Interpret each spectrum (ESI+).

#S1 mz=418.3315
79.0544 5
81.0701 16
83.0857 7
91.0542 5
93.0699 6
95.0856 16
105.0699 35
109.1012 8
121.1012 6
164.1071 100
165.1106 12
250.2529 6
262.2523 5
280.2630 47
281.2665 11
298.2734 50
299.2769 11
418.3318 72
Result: Composition C26H44NO3+; not identified further. Confidence 0.99. It comes off at 5.3 min.
Annotated peaks: m/z 418.3318 C26H44NO3+ (precursor); m/z 298.2734 C18H36NO2+; m/z 280.2630 C18H34NO+; m/z 262.2523 C18H32N+; m/z 250.2529 C17H32N+; m/z 164.1071 C10H14NO+; m/z 121.1012 C9H13+; m/z 109.1012 C8H13+; m/z 105.0699 C8H9+; m/z 95.0856 C7H11+; m/z 93.0699 C7H9+; m/z 91.0542 C7H7+; m/z 83.0857 C6H11+; m/z 81.0701 C6H9+; m/z 79.0544 C6H7+

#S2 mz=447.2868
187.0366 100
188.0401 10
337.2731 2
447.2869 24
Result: Ion C28H40NaO3+, likely [M+Na]+ of C28H40O3; structure open. Confidence 0.91. It comes off at 6.0 min.
Annotated peaks: m/z 447.2869 C28H40NaO3+ (precursor); m/z 187.0366 C9H8NaO3+

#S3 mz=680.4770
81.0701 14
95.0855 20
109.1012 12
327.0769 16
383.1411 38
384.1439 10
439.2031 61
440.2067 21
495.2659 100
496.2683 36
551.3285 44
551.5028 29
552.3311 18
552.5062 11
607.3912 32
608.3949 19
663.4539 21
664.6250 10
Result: Composition C42H67NO4P+; not identified further. Class: Organic phosphoric acids and derivatives. Confidence 0.94. It comes off at 6.0 min.
Annotated peaks: m/z 663.4539 C42H64O4P+ loss of NH3; m/z 607.3912 C38H56O4P+ loss of C4H11N; m/z 551.5028 C38H65NO+•; m/z 551.3285 C34H48O4P+; m/z 495.2659 C30H40O4P+; m/z 439.2031 C26H32O4P+; m/z 383.1411 C22H24O4P+; m/z 327.0769 C18H16O4P+; m/z 109.1012 C8H13+; m/z 95.0855 C7H11+; m/z 81.0701 C6H9+

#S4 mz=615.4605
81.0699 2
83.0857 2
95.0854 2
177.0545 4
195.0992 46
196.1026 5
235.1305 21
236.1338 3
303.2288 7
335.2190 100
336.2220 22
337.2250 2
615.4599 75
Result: Ion C36H64NaO6+, likely [M+Na]+ of C36H64O6; structure open. Confidence 0.92. It comes off at 6.1 min.
Annotated peaks: m/z 615.4599 C36H64NaO6+ (precursor); m/z 335.2190 C18H32NaO4+; m/z 303.2288 C18H32NaO2+; m/z 235.1305 C12H20NaO3+; m/z 195.0992 C9H16NaO3+

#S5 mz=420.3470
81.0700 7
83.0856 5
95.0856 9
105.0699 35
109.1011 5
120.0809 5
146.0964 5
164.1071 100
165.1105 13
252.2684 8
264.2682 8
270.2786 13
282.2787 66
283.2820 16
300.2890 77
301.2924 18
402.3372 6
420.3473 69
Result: Ion C26H46NO3+, likely [M+H]+ of C26H45NO3; structure open. Confidence 0.75. It comes off at 5.5 min.
Annotated peaks: m/z 420.3473 C26H46NO3+ (precursor); m/z 402.3372 C26H44NO2+ loss of H2O; m/z 300.2890 C18H38NO2+; m/z 282.2787 C18H36NO+; m/z 270.2786 C17H36NO+; m/z 264.2682 C18H34N+; m/z 252.2684 C17H34N+; m/z 164.1071 C10H14NO+; m/z 146.0964 C10H12N+; m/z 120.0809 C8H10N+; m/z 109.1011 C8H13+; m/z 105.0699 C8H9+; m/z 95.0856 C7H11+; m/z 83.0856 C6H11+; m/z 81.0700 C6H9+

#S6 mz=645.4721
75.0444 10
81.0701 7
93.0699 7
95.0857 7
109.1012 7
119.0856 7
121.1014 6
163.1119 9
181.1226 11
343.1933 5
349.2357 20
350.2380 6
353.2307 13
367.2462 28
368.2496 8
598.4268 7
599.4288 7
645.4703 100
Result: Ion C37H66NaO7+, likely [M+Na]+ of C37H66O7; structure open. Confidence 0.93. It comes off at 5.8 min.
Annotated peaks: m/z 645.4703 C37H66NaO7+ (precursor); m/z 599.4288 C35H60NaO6+ loss of C2H6O; m/z 181.1226 C11H17O2+; m/z 163.1119 C11H15O+; m/z 121.1014 C9H13+; m/z 119.0856 C9H11+; m/z 109.1012 C8H13+; m/z 95.0857 C7H11+; m/z 93.0699 C7H9+; m/z 81.0701 C6H9+; m/z 75.0444 C3H7O2+

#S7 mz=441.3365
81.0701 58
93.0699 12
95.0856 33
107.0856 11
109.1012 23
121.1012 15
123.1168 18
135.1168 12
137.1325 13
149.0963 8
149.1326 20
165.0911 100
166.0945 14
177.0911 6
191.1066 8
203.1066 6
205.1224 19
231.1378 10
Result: Level 3: related to the [M+H]+ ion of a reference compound, CC(C)=CCCC(C)=CCCC(C)=CCC=C(C)CCc1cc(O)cc(O)c1O, with +C3H6 (+42.0470 Da). (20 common, 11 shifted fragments) So [M+H]+ of C29H44O3. The link is tentative. It comes off at 6.0 min.
Annotated peaks: m/z 231.1378 C15H19O2+; m/z 205.1224 C13H17O2+; m/z 203.1066 C13H15O2+; m/z 191.1066 C12H15O2+; m/z 177.0911 C11H13O2+; m/z 165.0911 C10H13O2+; m/z 149.1326 C11H17+; m/z 149.0963 C10H13O+; m/z 137.1325 C10H17+; m/z 135.1168 C10H15+; m/z 123.1168 C9H15+; m/z 121.1012 C9H13+; m/z 109.1012 C8H13+; m/z 107.0856 C8H11+; m/z 95.0856 C7H11+; m/z 93.0699 C7H9+; m/z 81.0701 C6H9+

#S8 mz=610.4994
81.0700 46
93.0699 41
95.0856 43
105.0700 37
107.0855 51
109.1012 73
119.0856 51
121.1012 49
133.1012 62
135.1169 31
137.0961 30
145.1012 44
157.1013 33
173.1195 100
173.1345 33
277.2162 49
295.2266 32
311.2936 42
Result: Composition C36H68NO6+; not identified further. Confidence 0.97. It comes off at 6.0 min.
Annotated peaks: m/z 311.2936 C20H39O2+; m/z 295.2266 C18H31O3+; m/z 277.2162 C18H29O2+; m/z 173.1195 C12H15N+•; m/z 157.1013 C12H13+; m/z 145.1012 C11H13+; m/z 137.0961 C9H13O+; m/z 135.1169 C10H15+; m/z 133.1012 C10H13+; m/z 121.1012 C9H13+; m/z 119.0856 C9H11+; m/z 109.1012 C8H13+; m/z 107.0855 C8H11+; m/z 105.0700 C8H9+; m/z 95.0856 C7H11+; m/z 93.0699 C7H9+; m/z 81.0700 C6H9+

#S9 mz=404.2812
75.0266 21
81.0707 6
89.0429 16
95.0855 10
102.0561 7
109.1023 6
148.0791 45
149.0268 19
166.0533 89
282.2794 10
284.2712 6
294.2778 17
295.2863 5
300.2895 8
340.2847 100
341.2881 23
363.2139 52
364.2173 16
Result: Ion C21H42NO4S+, likely [M+H]+ of C21H41NO4S; structure open. Confidence 0.91. It comes off at 5.4 min.
Annotated peaks: m/z 340.2847 C20H38NO3+ loss of CH4OS; m/z 300.2895 C18H38NO2+; m/z 294.2778 C19H36NO+; m/z 282.2794 C18H36NO+; m/z 166.0533 C5H12NO3S+; m/z 149.0268 C5H9O3S+; m/z 148.0791 C6H14NOS+; m/z 95.0855 C7H11+; m/z 89.0429 C4H9S+; m/z 81.0707 C6H9+; m/z 75.0266 C3H7S+
Possible structures for C21H41NO4S [M+H]+ (probability): 2-(hexadecanoylamino)-4-methylsulfinylbutanoic acid, CCCCCCCCCCCCCCCC(=O)NC(CCS(C)=O)C(=O)O (in silico) (0.14); something else (0.86)

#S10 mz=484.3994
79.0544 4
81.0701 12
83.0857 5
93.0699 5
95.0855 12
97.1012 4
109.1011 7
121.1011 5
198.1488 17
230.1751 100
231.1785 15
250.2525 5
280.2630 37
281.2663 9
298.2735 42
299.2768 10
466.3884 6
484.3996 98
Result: Best ion formula, uncertain: C28H54NO5+. Confidence 0.78. It comes off at 5.4 min.
Annotated peaks: m/z 484.3996 C28H54NO5+ (precursor); m/z 466.3884 C28H52NO4+ loss of H2O; m/z 298.2735 C18H36NO2+; m/z 280.2630 C18H34NO+; m/z 250.2525 C17H32N+; m/z 230.1751 C12H24NO3+; m/z 198.1488 C11H20NO2+; m/z 121.1011 C9H13+; m/z 109.1011 C8H13+; m/z 97.1012 C7H13+; m/z 95.0855 C7H11+; m/z 93.0699 C7H9+; m/z 83.0857 C6H11+; m/z 81.0701 C6H9+; m/z 79.0544 C6H7+

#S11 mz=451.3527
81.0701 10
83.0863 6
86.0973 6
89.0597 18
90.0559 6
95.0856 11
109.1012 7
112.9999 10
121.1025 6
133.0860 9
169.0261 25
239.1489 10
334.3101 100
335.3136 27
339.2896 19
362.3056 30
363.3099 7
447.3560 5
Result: Ion C26H47N2O4+, likely [M+H]+ of C26H46N2O4; structure open. Class: Carboxylic acids and derivatives. Confidence 0.94. It comes off at 5.6 min.
Annotated peaks: m/z 362.3056 C23H40NO2+ loss of C3H7NO2; m/z 339.2896 C21H39O3+; m/z 334.3101 C22H40NO+; m/z 109.1012 C8H13+; m/z 95.0856 C7H11+; m/z 90.0559 C3H8NO2+; m/z 86.0973 C5H12N+; m/z 83.0863 C6H11+; m/z 81.0701 C6H9+

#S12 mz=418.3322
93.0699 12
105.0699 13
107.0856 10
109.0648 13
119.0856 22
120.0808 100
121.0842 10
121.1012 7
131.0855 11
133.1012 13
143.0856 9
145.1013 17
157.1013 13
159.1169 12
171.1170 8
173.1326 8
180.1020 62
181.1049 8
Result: Ion C26H44NO3+, likely [M+H]+ of C26H43NO3; structure open. Confidence 1.00. It comes off at 5.9 min.
Annotated peaks: m/z 180.1020 C10H14NO2+; m/z 173.1326 C13H17+; m/z 171.1170 C13H15+; m/z 159.1169 C12H15+; m/z 157.1013 C12H13+; m/z 145.1013 C11H13+; m/z 143.0856 C11H11+; m/z 133.1012 C10H13+; m/z 131.0855 C10H11+; m/z 121.1012 C9H13+; m/z 120.0808 C8H10N+; m/z 119.0856 C9H11+; m/z 109.0648 C7H9O+; m/z 107.0856 C8H11+; m/z 105.0699 C8H9+; m/z 93.0699 C7H9+

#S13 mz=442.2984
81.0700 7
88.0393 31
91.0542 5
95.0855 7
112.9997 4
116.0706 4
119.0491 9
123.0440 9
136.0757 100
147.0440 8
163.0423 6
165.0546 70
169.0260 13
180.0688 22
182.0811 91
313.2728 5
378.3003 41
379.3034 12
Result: Precursor ion composition C24H44NO4S+; no structure assigned. It comes off at 5.4 min.
Annotated peaks: m/z 378.3003 C23H40NO3+ loss of CH4OS; m/z 313.2728 C19H37O3+; m/z 182.0811 C9H12NO3+; m/z 180.0688 C6H14NO3S+; m/z 165.0546 C9H9O3+; m/z 163.0423 C6H11O3S+; m/z 147.0440 C9H7O2+; m/z 136.0757 C8H10NO+; m/z 123.0440 C7H7O2+; m/z 119.0491 C8H7O+; m/z 95.0855 C7H11+; m/z 91.0542 C7H7+; m/z 88.0393 C3H6NO2+; m/z 81.0700 C6H9+

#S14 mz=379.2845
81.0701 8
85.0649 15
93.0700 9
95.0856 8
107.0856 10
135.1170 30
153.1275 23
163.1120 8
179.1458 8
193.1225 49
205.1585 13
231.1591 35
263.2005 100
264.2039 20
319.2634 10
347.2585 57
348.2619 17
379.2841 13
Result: Ion C23H39O4+, likely [M+H]+ of C23H38O4; structure open. Confidence 0.94. It comes off at 5.9 min.
Annotated peaks: m/z 379.2841 C23H39O4+ (precursor); m/z 347.2585 C22H35O3+ loss of CH4O; m/z 319.2634 C21H35O2+ loss of C2H4O2; m/z 263.2005 C17H27O2+; m/z 231.1591 C12H23O4+; m/z 205.1585 C14H21O+; m/z 193.1225 C12H17O2+; m/z 163.1120 C11H15O+; m/z 153.1275 C10H17O+; m/z 135.1170 C10H15+; m/z 107.0856 C8H11+; m/z 95.0856 C7H11+; m/z 93.0700 C7H9+; m/z 85.0649 C5H9O+; m/z 81.0701 C6H9+

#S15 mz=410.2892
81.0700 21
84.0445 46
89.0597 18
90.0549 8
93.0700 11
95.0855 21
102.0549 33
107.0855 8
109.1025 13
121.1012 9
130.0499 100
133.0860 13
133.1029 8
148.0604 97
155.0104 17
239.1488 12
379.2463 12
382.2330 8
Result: Ion C23H40NO5+, likely [M+H]+ of C23H39NO5; structure open. Confidence 0.96. It comes off at 5.3 min.
Annotated peaks: m/z 379.2463 C22H35O5+ loss of CH5N; m/z 148.0604 C5H10NO4+; m/z 130.0499 C5H8NO3+; m/z 121.1012 C9H13+; m/z 107.0855 C8H11+; m/z 102.0549 C4H8NO2+; m/z 95.0855 C7H11+; m/z 93.0700 C7H9+; m/z 90.0549 C3H8NO2+; m/z 84.0445 C4H6NO+; m/z 81.0700 C6H9+

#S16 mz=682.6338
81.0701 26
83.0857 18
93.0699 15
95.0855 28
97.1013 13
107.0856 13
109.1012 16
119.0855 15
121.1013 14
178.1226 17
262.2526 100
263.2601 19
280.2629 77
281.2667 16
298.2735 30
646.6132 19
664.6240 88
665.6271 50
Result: Composition C42H84NO5+; not identified further. Confidence 0.99. It comes off at 5.6 min.
Annotated peaks: m/z 664.6240 C42H82NO4+ loss of H2O; m/z 646.6132 C42H80NO3+ loss of 2 H2O; m/z 298.2735 C18H36NO2+; m/z 280.2629 C18H34NO+; m/z 262.2526 C18H32N+; m/z 178.1226 C11H16NO+; m/z 121.1013 C9H13+; m/z 119.0855 C9H11+; m/z 109.1012 C8H13+; m/z 107.0856 C8H11+; m/z 97.1013 C7H13+; m/z 95.0855 C7H11+; m/z 93.0699 C7H9+; m/z 83.0857 C6H11+; m/z 81.0701 C6H9+

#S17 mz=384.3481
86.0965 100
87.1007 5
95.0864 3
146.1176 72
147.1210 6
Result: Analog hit: Leu-C16:0 | CCCCCCCCCCCCCCCC(=O)NC(CC(C)C)C(=O)O | [M+H]+ | delta +14.0157 | +CH2. (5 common, 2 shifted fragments) That gives C23H45NO3 ([M+H]+). Suggests one more CH2 (methylated form or homolog). It comes off at 5.9 min.
Annotated peaks: m/z 146.1176 C7H16NO2+; m/z 95.0864 C7H11+; m/z 86.0965 C5H12N+

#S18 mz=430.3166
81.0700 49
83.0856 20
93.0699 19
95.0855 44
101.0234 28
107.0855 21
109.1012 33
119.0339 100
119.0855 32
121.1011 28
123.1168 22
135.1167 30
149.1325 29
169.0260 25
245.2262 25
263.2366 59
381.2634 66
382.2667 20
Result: Ion C23H44NO6+, likely [M+NH4]+ of C23H40O6; structure open. Class: Fatty Acyls. Confidence 0.97. It comes off at 5.7 min.
Annotated peaks: m/z 381.2634 C22H37O5+ loss of CH7NO; m/z 263.2366 C18H31O+; m/z 149.1325 C11H17+; m/z 135.1167 C10H15+; m/z 123.1168 C9H15+; m/z 121.1011 C9H13+; m/z 119.0855 C9H11+; m/z 119.0339 C4H7O4+; m/z 109.1012 C8H13+; m/z 107.0855 C8H11+; m/z 101.0234 C4H5O3+; m/z 95.0855 C7H11+; m/z 93.0699 C7H9+; m/z 83.0856 C6H11+; m/z 81.0700 C6H9+
Possible structures for C23H40O6 [M+NH4]+ (probability): COC(=O)CCCCCCCC=CCCCCCCCCOC(=O)CCC(=O)O (in silico) (0.12); CCCCCC(OC(=O)CCCC(=O)O)C(O)CC=CCCCCCCCC=O (0.05); something else (0.83)

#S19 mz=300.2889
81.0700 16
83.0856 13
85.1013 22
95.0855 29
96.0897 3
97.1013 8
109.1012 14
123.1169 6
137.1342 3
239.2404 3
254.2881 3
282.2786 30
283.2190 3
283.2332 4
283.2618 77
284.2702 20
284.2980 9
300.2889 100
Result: Composition C18H38NO2+; not identified further. Class: Organonitrogen compounds. Confidence 1.00. It comes off at 5.5 min.
Annotated peaks: m/z 300.2889 C18H38NO2+ (precursor); m/z 283.2618 C18H35O2+ loss of NH3; m/z 282.2786 C18H36NO+ loss of H2O; m/z 123.1169 C9H15+; m/z 109.1012 C8H13+; m/z 97.1013 C7H13+; m/z 95.0855 C7H11+; m/z 85.1013 C6H13+; m/z 83.0856 C6H11+; m/z 81.0700 C6H9+

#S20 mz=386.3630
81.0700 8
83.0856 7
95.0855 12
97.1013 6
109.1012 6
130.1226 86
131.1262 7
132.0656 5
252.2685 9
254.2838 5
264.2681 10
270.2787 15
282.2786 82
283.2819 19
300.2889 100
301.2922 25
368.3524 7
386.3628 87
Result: Ion C23H48NO3+, likely [M+H]+ of C23H47NO3; structure open. Confidence 0.74. It comes off at 5.5 min.
Annotated peaks: m/z 386.3628 C23H48NO3+ (precursor); m/z 368.3524 C23H46NO2+ loss of H2O; m/z 300.2889 C18H38NO2+ loss of C5H10O; m/z 282.2786 C18H36NO+; m/z 270.2787 C17H36NO+; m/z 254.2838 C17H36N+; m/z 252.2685 C17H34N+; m/z 132.0656 C5H10NO3+; m/z 130.1226 C7H16NO+; m/z 109.1012 C8H13+; m/z 97.1013 C7H13+; m/z 95.0855 C7H11+; m/z 83.0856 C6H11+; m/z 81.0700 C6H9+

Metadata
Species: Zea mays
Instrument: Q-Exactive
Preparation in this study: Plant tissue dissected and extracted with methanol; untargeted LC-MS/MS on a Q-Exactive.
Extract: methanol
Material: corn plant tissue
Treatment: untreated control
Study: Corn-Bacillus Interaction V
Tags: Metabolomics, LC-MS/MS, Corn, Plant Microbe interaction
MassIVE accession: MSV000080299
